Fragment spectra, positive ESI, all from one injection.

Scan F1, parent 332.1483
# major [over 50%]
149.0592 [C9H9O2+ (piece *CCOC(=O)c1ccccc1)]
# moderate [10 to 50%]
105.0341 [C7H5O+ benzoyl], 150.0641
# minor [up to 10%]
106.0371
C18H18O5, seen as [M+NH4]+; assigned to Diethylene glycol dibenzoate, O=C(OCCOCCOC(=O)c1ccccc1)c1ccccc1. Class: Benzene and substituted derivatives. Elutes at 50 s.
Structure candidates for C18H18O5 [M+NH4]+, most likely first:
- Diethylene glycol dibenzoate, O=C(OCCOCCOC(=O)c1ccccc1)c1ccccc1, p=0.97
- something else, p=0.03

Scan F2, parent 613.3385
# major [over 50%]
613.3379 [C26H54NaO14+ (precursor)]
# moderate [10 to 50%]
267.1548
# minor [up to 10%]
105.0328, 133.0847 [C6H13O3+ (piece *CCOCCOCCO)], 181.0512 [C9H9O4+], 263.0777 [C10H15O8+], 268.1586, 269.1578, 301.0968, 301.1311 [C14H21O7+], 319.1066, 337.1051, 365.1353, 366.1337, 367.1506, 367.1773, 367.2100, 369.2198
C26H54O14, seen as [M+Na]+; assigned to HO-PEG13-OH, OCCOCCOCCOCCOCCOCCOCCOCCOCCOCCOCCOCCOCCO. Another ion of the same compound would help confirm this. Elutes at 205 s.

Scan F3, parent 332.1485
# major [over 50%]
149.0598 [C9H9O2+ (piece *CCOC(=O)c1ccccc1)]
# moderate [10 to 50%]
105.0341 [C7H5O+ benzoyl], 150.0627
# minor [up to 10%]
106.0369
C18H18O5, seen as [M+NH4]+; assigned to Diethylene glycol dibenzoate, O=C(OCCOCCOC(=O)c1ccccc1)c1ccccc1. Elutes at 8 s.
Structure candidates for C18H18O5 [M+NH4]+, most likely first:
- Diethylene glycol dibenzoate, O=C(OCCOCCOC(=O)c1ccccc1)c1ccccc1, p=0.97
- something else, p=0.03

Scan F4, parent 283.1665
# major [over 50%]
107.0487 [C7H7O+ (loss of C12H16O)]
# moderate [10 to 50%]
105.0328 [C7H5O+ (loss of C12H18O)], 108.0519, 133.0649 [C9H9O+ (loss of C10H14O)], 147.0801 [C10H11O+ (loss of C9H12O)], 149.0589 [C9H9O2+ (loss of C10H14)], 197.0110, 215.0222
# minor [up to 10%]
121.0623, 147.0504, 179.0005, 189.1278 [C13H17O+ (loss of C6H6O)], 267.0507
The ion is C19H23O2+. Elutes at 245 s.
Structure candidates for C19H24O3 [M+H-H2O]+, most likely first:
- Centrolobol, Oc1ccc(CCCCC(O)CCc2ccc(O)cc2)cc1, p=0.10
- something else, p=0.90

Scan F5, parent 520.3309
# major [over 50%]
133.0863 [C6H13O3+ (piece *CCOCCOCCO)]
# moderate [10 to 50%]
89.0599 [C4H9O2+ (piece *CCOCCO)], 177.1129 [C8H17O4+ (piece *CCOCCOCCOCCO)], 337.1027, 503.3047 [C22H47O12+ (loss of NH3)]
# minor [up to 10%]
87.0439 [C4H7O2+], 134.0919, 221.1369 [C10H21O5+ (piece *CCOCCOCCOCCOCCO)], 281.1407 [C15H21O5+], 285.0595, 338.1056, 517.2212, 518.2198
C22H46O12, seen as [M+NH4]+; assigned to undecaethylene glycol, OCCOCCOCCOCCOCCOCCOCCOCCOCCOCCOCCO. Class: Organooxygen compounds. Elutes at 193 s.
Structure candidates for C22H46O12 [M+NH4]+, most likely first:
- undecaethylene glycol, OCCOCCOCCOCCOCCOCCOCCOCCOCCOCCOCCO, p=0.95
- something else, p=0.05

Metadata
Organism: Homo sapiens
Instrument: maXis
Study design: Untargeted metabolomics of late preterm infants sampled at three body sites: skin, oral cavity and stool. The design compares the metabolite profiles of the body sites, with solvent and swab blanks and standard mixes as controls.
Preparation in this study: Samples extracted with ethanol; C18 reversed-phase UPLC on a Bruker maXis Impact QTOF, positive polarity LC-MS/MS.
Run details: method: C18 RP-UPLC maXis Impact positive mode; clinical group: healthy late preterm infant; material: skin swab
